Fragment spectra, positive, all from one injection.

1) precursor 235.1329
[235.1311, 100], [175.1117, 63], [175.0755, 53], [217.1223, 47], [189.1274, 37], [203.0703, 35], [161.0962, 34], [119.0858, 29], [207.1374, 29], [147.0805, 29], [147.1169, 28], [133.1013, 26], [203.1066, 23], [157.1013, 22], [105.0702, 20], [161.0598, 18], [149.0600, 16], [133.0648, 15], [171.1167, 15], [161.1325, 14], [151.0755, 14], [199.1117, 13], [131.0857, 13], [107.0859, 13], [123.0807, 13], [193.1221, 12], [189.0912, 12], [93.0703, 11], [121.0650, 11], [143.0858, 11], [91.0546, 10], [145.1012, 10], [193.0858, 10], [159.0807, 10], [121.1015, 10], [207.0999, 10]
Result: Not annotated. RT = 7.4 min

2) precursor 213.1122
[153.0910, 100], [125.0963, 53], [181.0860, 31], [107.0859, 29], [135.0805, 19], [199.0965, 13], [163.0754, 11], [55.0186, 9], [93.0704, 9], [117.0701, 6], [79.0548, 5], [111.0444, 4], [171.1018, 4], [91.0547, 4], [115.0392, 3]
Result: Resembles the [M+H-H2O]+ spectrum of Genipin (COC(=O)C1=COC(O)C2C(CO)=CCC12, m/z 209.0808); the precursor differs by +H4. (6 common, 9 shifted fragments) That gives C11H17O4+. The formula is firmer than the structure. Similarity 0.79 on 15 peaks. RT = 7.1 min.
Peak formulas, by exact mass: 55.0186: C3H3O+ (loss of C8H14O3) | 79.0548: C6H7+ (loss of C5H10O4) | 91.0547: C7H7+ (loss of C4H10O4) | 93.0704: C7H9+ (loss of C4H8O4) | 107.0859: C8H11+ (loss of C3H6O4) | 125.0963: C8H13O+ (loss of C3H4O3) | 135.0805: C9H11O+ (loss of C2H6O3) | 153.0910: C9H13O2+ (loss of C2H4O2) | 163.0754: C10H11O2+ (loss of CH6O2) | 171.1018: C9H15O3+ (loss of C2H2O) | 181.0860: C10H13O3+ (loss of CH4O) | 199.0965: C10H15O4+ (loss of CH2)

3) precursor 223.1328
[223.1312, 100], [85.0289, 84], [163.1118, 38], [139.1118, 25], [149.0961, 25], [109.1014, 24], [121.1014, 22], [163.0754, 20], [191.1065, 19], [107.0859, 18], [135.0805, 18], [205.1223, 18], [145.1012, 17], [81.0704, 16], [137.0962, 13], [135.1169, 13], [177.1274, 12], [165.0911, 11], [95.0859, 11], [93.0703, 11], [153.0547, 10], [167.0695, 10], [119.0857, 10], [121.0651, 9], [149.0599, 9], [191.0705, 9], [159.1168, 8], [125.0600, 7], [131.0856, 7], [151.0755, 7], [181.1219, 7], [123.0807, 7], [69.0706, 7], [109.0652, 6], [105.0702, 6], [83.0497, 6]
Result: Not annotated. RT = 7.9 min

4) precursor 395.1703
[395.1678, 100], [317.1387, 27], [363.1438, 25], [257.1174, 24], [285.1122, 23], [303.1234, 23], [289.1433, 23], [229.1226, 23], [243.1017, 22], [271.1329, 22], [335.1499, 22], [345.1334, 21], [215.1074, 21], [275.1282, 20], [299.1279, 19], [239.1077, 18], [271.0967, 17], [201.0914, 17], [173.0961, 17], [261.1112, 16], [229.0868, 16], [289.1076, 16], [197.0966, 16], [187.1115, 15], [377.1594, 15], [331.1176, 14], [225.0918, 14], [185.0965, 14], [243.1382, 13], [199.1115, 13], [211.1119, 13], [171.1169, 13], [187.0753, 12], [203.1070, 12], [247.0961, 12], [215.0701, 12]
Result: Not annotated. RT = 7.3 min

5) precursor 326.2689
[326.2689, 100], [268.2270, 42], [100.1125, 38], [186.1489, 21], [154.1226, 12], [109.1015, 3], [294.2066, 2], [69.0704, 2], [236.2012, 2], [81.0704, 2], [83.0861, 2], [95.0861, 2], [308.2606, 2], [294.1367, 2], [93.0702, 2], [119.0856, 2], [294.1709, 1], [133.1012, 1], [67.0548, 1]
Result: The ion is C19H36NO3+. (p = 0.99). RT = 7.4 min.
Peak formulas, by exact mass: 69.0704: C5H9+ | 81.0704: C6H9+ | 83.0861: C6H11+ | 93.0702: C7H9+ | 95.0861: C7H11+ | 100.1125: C6H14N+ | 109.1015: C8H13+ | 154.1226: C9H16NO+ (loss of C10H20O2) | 186.1489: C10H20NO2+ (loss of C9H16O) | 236.2012: C15H26NO+ (loss of C4H10O2) | 268.2270: C16H30NO2+ (loss of C3H6O) | 326.2689: C19H36NO3+ (precursor)

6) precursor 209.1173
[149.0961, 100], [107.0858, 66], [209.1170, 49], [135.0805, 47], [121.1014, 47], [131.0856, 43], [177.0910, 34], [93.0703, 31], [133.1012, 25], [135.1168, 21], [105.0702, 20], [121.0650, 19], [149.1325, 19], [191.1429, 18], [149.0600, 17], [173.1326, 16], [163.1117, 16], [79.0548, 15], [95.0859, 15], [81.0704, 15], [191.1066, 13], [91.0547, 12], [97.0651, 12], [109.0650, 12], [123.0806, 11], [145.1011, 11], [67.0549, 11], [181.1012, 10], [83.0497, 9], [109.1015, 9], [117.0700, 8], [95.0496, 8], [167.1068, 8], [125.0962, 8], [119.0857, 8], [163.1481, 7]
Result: Level 3: related to the [M+H-2H2O]+ ion of Dihydrojasmonic Acid, CCCCCC1C(=O)CCC1CC(=O)O, with +O2 (+31.9898 Da). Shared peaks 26, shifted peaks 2. That gives C12H17O3+. Treat the relationship as a lead only. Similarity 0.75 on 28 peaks. RT = 8.0 min.
Peak formulas, by exact mass: 67.0549: C5H7+ (loss of C7H10O3) | 79.0548: C6H7+ (loss of C6H10O3) | 81.0704: C6H9+ (loss of C6H8O3) | 83.0497: C5H7O+ (loss of C7H10O2) | 91.0547: C7H7+ (loss of C5H10O3) | 93.0703: C7H9+ (loss of C5H8O3) | 95.0496: C6H7O+ (loss of C6H10O2) | 95.0859: C7H11+ (loss of C5H6O3) | 97.0651: C6H9O+ (loss of C6H8O2) | 105.0702: C8H9+ (loss of C4H8O3) | 107.0858: C8H11+ (loss of C4H6O3) | 109.0650: C7H9O+ (loss of C5H8O2) | 109.1015: C8H13+ (loss of C4H4O3) | 117.0700: C9H9+ (loss of C3H8O3) | 119.0857: C9H11+ (loss of C3H6O3) | 121.0650: C8H9O+ (loss of C4H8O2) | 121.1014: C9H13+ (loss of C3H4O3) | 123.0806: C8H11O+ (loss of C4H6O2) | 131.0856: C10H11+ (loss of C2H6O3) | 133.1012: C10H13+ (loss of C2H4O3) | 135.0805: C9H11O+ (loss of C3H6O2) | 135.1168: C10H15+ (loss of C2H2O3) | 149.0600: C9H9O2+ (loss of C3H8O) | 149.0961: C10H13O+ (loss of C2H4O2) | 167.1068: C10H15O2+ (loss of C2H2O) | 191.1066: C12H15O2+ (loss of H2O) | 209.1170: C12H17O3+ (precursor)

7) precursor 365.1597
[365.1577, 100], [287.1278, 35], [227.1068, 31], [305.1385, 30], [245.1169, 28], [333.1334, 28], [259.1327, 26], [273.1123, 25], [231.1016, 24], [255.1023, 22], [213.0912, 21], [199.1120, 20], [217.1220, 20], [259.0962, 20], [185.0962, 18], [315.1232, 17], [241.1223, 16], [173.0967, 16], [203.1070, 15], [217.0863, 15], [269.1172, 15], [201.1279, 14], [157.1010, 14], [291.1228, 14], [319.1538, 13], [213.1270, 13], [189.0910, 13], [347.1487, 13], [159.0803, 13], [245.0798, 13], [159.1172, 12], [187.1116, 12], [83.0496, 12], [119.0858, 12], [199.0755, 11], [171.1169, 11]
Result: Unassigned. RT = 7.1 min

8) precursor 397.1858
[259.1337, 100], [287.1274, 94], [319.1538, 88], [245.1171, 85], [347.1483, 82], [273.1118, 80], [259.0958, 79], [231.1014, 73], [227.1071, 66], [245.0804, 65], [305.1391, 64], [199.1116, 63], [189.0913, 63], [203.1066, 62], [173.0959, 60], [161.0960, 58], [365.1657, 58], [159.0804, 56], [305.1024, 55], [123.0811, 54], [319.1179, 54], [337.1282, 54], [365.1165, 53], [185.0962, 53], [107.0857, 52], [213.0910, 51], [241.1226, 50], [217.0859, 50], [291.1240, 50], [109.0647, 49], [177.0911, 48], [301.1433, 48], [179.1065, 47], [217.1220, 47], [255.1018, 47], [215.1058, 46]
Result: Likely formula C20H28O8 ([M+H]+, ion C20H29O8+). (p = 0.92). RT = 7.6 min.
Peak formulas, by exact mass: 107.0857: C8H11+ | 109.0647: C7H9O+ | 123.0811: C8H11O+ | 159.0804: C11H11O+ | 161.0960: C11H13O+ | 173.0959: C12H13O+ | 177.0911: C11H13O2+ | 179.1065: C11H15O2+ | 185.0962: C13H13O+ | 189.0913: C12H13O2+ | 199.1116: C14H15O+ (loss of C6H14O7) | 203.1066: C13H15O2+ (loss of C7H14O6) | 213.0910: C14H13O2+ (loss of C6H16O6) | 217.0859: C13H13O3+ (loss of C7H16O5) | 217.1220: C14H17O2+ (loss of C6H12O6) | 231.1014: C14H15O3+ (loss of C6H14O5) | 245.1171: C15H17O3+ (loss of C5H12O5) | 259.1337: C16H19O3+ (loss of C4H10O5) | 291.1240: C16H19O5+ (loss of C4H10O3) | 301.1433: C18H21O4+ (loss of C2H8O4) | 305.1391: C17H21O5+ (loss of C3H8O3) | 319.1179: C17H19O6+ (loss of C3H10O2) | 337.1282: C17H21O7+ (loss of C3H8O)

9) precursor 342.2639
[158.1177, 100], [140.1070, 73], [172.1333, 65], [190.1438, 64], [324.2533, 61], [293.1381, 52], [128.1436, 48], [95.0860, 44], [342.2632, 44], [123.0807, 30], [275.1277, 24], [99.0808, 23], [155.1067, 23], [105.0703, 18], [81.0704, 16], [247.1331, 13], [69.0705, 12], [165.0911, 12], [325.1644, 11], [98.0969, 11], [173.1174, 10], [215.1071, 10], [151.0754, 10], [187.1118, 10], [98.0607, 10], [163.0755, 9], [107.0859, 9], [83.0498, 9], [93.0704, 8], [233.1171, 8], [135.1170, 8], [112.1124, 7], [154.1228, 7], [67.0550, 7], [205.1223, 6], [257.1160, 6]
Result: The ion is C19H36NO4+. (p = 1.00). RT = 7.5 min.
Peak formulas, by exact mass: 67.0550: C5H7+ | 69.0705: C5H9+ | 81.0704: C6H9+ | 83.0498: C5H7O+ | 93.0704: C7H9+ | 95.0860: C7H11+ | 98.0607: C5H8NO+ | 98.0969: C6H12N+ | 99.0808: C6H11O+ | 105.0703: C8H9+ | 107.0859: C8H11+ | 112.1124: C7H14N+ | 123.0807: C8H11O+ | 128.1436: C8H18N+ | 135.1170: C10H15+ | 140.1070: C8H14NO+ | 151.0754: C9H11O2+ (loss of C10H25NO2) | 154.1228: C9H16NO+ (loss of C10H20O3) | 155.1067: C9H15O2+ (loss of C10H21NO2) | 158.1177: C8H16NO2+ (loss of C11H20O2) | 163.0755: C10H11O2+ (loss of C9H25NO2) | 165.0911: C10H13O2+ (loss of C9H23NO2) | 172.1333: C9H18NO2+ (loss of C10H18O2) | 173.1174: C9H17O3+ (loss of C10H19NO) | 187.1118: C13H15O+ (loss of C6H21NO3) | 190.1438: C9H20NO3+ (loss of C10H16O) | 324.2533: C19H34NO3+ (loss of H2O) | 342.2632: C19H36NO4+ (precursor)

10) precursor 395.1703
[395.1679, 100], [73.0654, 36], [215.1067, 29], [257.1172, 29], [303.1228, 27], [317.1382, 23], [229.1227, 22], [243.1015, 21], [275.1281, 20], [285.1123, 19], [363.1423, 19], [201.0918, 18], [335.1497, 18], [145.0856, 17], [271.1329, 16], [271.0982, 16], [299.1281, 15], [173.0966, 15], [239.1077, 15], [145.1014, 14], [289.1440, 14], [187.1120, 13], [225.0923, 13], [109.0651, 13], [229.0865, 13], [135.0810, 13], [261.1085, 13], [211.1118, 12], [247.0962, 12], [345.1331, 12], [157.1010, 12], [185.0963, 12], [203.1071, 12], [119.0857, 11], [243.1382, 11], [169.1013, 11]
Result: Unknown. RT = 7.6 min

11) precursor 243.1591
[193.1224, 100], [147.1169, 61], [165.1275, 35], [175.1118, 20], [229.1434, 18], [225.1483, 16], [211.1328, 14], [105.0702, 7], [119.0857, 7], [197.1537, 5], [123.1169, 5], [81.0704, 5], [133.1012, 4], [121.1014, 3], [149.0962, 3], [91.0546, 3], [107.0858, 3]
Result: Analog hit: Methyl jasmonate | CCC=CCC1C(=O)CCC1CC(=O)OC | [M+H]+ | delta +18.0106 | +H2O. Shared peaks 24, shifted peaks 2. Ion formula C13H23O4+. The formula is firmer than the structure. RT = 8.2 min.
Peak formulas, by exact mass: 81.0704: C6H9+ (loss of C7H14O4) | 91.0546: C7H7+ (loss of C6H16O4) | 105.0702: C8H9+ (loss of C5H14O4) | 107.0858: C8H11+ (loss of C5H12O4) | 119.0857: C9H11+ (loss of C4H12O4) | 121.1014: C9H13+ (loss of C4H10O4) | 123.1169: C9H15+ (loss of C4H8O4) | 133.1012: C10H13+ (loss of C3H10O4) | 147.1169: C11H15+ (loss of C2H8O4) | 149.0962: C10H13O+ (loss of C3H10O3) | 165.1275: C11H17O+ (loss of C2H6O3) | 175.1118: C12H15O+ (loss of CH8O3) | 193.1224: C12H17O2+ (loss of CH6O2) | 211.1328: C12H19O3+ (loss of CH4O) | 225.1483: C13H21O3+ (loss of H2O)

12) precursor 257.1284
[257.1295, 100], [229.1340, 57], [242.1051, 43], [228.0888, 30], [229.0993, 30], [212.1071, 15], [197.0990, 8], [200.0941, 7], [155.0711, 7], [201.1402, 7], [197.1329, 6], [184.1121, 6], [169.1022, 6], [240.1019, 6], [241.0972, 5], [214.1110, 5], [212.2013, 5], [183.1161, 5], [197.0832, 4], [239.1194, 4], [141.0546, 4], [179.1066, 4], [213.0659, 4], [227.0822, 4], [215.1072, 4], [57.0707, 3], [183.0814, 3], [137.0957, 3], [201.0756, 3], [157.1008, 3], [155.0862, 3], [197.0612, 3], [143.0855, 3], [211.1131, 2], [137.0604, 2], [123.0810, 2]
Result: The ion is C15H17N2O2+. (p = 1.00). RT = 7.2 min.
Peak formulas, by exact mass: 57.0707: C4H9+ | 137.0604: C8H9O2+ (loss of C7H8N2) | 137.0957: C9H13O+ (loss of C6H4N2O) | 143.0855: C11H11+ (loss of C4H6N2O2) | 155.0862: C12H11+ (loss of C3H6N2O2) | 157.1008: C12H13+ (loss of C3H4N2O2) | 169.1022: C13H13+ (loss of C2H4N2O2) | 179.1066: C11H15O2+ (loss of C4H2N2) | 183.0814: C13H11O+ (loss of C2H6N2O) | 184.1121: C13H14N+ (loss of C2H3NO2) | 197.0612: C13H9O2+ (loss of C2H8N2) | 200.0941: C12H12N2O+• | 212.1071: C14H14NO+ (loss of CH3NO) | 213.0659: C12H9N2O2+ (loss of C3H8) | 215.1072: C14H15O2+ (loss of CH2N2) | 227.0822: C13H11N2O2+ (loss of C2H6) | 229.1340: C14H17N2O+ (loss of CO) | 239.1194: C15H15N2O+ (loss of H2O) | 240.1019: C15H14NO2+ (loss of NH3) | 241.0972: C14H13N2O2+ (loss of CH4) | 242.1051: C14H14N2O2+• | 257.1295: C15H17N2O2+ (precursor)

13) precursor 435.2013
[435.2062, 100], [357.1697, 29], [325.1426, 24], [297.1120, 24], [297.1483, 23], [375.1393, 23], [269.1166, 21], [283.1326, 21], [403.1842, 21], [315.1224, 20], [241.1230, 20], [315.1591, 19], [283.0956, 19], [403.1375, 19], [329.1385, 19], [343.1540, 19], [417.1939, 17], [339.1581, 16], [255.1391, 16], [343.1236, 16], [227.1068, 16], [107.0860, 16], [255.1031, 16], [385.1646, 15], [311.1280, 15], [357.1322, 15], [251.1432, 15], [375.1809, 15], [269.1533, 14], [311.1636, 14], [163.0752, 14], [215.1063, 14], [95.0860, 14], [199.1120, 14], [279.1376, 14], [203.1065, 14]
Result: The ion is C23H31O8+. (p = 0.95). RT = 7.8 min.
Peak formulas, by exact mass: 95.0860: C7H11+ | 107.0860: C8H11+ | 163.0752: C10H11O2+ | 199.1120: C14H15O+ | 203.1065: C13H15O2+ | 215.1063: C14H15O2+ | 227.1068: C15H15O2+ | 241.1230: C16H17O2+ (loss of C7H14O6) | 251.1432: C18H19O+ (loss of C5H12O7) | 255.1031: C16H15O3+ (loss of C7H16O5) | 255.1391: C17H19O2+ (loss of C6H12O6) | 315.1591: C19H23O4+ (loss of C4H8O4) | 329.1385: C19H21O5+ (loss of C4H10O3) | 343.1540: C20H23O5+ (loss of C3H8O3) | 357.1697: C21H25O5+ (loss of C2H6O3) | 375.1809: C21H27O6+ (loss of C2H4O2) | 385.1646: C22H25O6+ (loss of CH6O2) | 435.2062: C23H31O8+ (precursor)

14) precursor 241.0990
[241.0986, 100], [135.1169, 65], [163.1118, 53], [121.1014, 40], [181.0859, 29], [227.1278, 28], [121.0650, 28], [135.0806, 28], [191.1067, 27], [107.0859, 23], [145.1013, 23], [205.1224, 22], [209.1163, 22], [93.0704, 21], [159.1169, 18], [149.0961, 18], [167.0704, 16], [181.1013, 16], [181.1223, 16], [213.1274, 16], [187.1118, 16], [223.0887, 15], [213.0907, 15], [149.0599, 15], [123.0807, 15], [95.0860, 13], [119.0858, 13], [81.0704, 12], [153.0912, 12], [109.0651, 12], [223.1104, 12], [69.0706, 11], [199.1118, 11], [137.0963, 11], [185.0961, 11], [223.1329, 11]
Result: The ion is C13H18ClO2+. (p = 0.99). RT = 8.0 min.
Peak formulas, by exact mass: 69.0706: C5H9+ (loss of C8H9ClO2) | 81.0704: C6H9+ (loss of C7H9ClO2) | 93.0704: C7H9+ (loss of C6H9ClO2) | 95.0860: C7H11+ (loss of C6H7ClO2) | 107.0859: C8H11+ (loss of C5H7ClO2) | 109.0651: C7H9O+ (loss of C6H9ClO) | 119.0858: C9H11+ (loss of C4H7ClO2) | 121.0650: C8H9O+ (loss of C5H9ClO) | 121.1014: C9H13+ (loss of C4H5ClO2) | 123.0807: C8H11O+ (loss of C5H7ClO) | 135.0806: C9H11O+ (loss of C4H7ClO) | 135.1169: C10H15+ (loss of C3H3ClO2) | 137.0963: C9H13O+ (loss of C4H5ClO) | 145.1013: C11H13+ (loss of C2H5ClO2) | 149.0599: C9H9O2+ (loss of C4H9Cl) | 149.0961: C10H13O+ (loss of C3H5ClO) | 153.0912: C9H13O2+ (loss of C4H5Cl) | 159.1169: C12H15+ (loss of CH3ClO2) | 163.1118: C11H15O+ (loss of C2H3ClO) | 181.1223: C11H17O2+ (loss of C2HCl) | 187.1118: C13H15O+ (loss of H3ClO) | 191.1067: C12H15O2+ (loss of CH3Cl) | 205.1224: C13H17O2+ (loss of HCl) | 223.0887: C13H16ClO+ (loss of H2O) | 241.0986: C13H18ClO2+ (precursor)

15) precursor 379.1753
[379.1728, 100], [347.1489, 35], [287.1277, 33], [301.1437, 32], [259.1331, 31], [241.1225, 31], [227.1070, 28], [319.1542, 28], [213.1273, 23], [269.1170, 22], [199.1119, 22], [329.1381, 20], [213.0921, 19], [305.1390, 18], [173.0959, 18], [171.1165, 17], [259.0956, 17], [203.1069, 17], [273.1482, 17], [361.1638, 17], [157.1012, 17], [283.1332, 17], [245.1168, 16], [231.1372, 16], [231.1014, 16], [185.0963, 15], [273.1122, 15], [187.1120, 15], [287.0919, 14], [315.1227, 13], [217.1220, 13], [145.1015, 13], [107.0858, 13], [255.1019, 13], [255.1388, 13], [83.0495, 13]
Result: No confident match or formula. RT = 7.9 min

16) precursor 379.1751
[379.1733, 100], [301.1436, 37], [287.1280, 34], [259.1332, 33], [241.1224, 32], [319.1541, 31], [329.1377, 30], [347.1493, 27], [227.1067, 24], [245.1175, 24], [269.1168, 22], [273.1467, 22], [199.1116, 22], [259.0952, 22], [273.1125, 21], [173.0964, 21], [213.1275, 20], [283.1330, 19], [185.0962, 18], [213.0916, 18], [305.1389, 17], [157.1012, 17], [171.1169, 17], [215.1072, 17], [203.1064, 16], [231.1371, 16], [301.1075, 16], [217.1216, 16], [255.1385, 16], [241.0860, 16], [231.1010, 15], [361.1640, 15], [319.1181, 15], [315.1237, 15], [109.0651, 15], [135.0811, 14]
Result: Unassigned. RT = 7.6 min

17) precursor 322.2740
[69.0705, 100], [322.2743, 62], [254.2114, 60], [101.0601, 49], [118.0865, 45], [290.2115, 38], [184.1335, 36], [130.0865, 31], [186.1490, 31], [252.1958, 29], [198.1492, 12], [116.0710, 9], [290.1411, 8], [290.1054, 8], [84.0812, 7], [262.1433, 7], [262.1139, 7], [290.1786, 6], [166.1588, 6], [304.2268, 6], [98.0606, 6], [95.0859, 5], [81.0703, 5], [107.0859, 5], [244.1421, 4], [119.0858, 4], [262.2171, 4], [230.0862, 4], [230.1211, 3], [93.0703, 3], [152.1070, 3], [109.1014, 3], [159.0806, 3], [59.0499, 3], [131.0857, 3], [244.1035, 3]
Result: The ion is C20H36NO2+. (p = 0.99). RT = 8.0 min.
Peak formulas, by exact mass: 69.0705: C5H9+ | 81.0703: C6H9+ | 84.0812: C5H10N+ | 95.0859: C7H11+ | 98.0606: C5H8NO+ | 101.0601: C5H9O2+ | 107.0859: C8H11+ | 116.0710: C5H10NO2+ | 118.0865: C5H12NO2+ | 130.0865: C6H12NO2+ (loss of C14H24) | 166.1588: C11H20N+ (loss of C9H16O2) | 184.1335: C10H18NO2+ (loss of C10H18) | 186.1490: C10H20NO2+ (loss of C10H16) | 198.1492: C11H20NO2+ (loss of C9H16) | 252.1958: C15H26NO2+ (loss of C5H10) | 254.2114: C15H28NO2+ (loss of C5H8) | 322.2743: C20H36NO2+ (precursor)

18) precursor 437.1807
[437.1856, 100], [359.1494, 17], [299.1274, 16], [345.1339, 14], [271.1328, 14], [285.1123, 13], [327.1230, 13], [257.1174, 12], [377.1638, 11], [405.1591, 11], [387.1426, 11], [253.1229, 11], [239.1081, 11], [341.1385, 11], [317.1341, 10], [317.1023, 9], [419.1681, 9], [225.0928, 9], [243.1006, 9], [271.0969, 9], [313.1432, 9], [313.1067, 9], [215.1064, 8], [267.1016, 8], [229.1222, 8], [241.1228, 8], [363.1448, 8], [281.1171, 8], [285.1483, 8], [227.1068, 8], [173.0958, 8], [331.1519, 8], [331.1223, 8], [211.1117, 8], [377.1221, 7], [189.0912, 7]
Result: Unassigned. RT = 7.1 min

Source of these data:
Source given for the study: environmental samples
Sample metadata: extract: PPL solid-phase extraction; material: algae extract 45% in marine DOM; method: laboratory 7
Title: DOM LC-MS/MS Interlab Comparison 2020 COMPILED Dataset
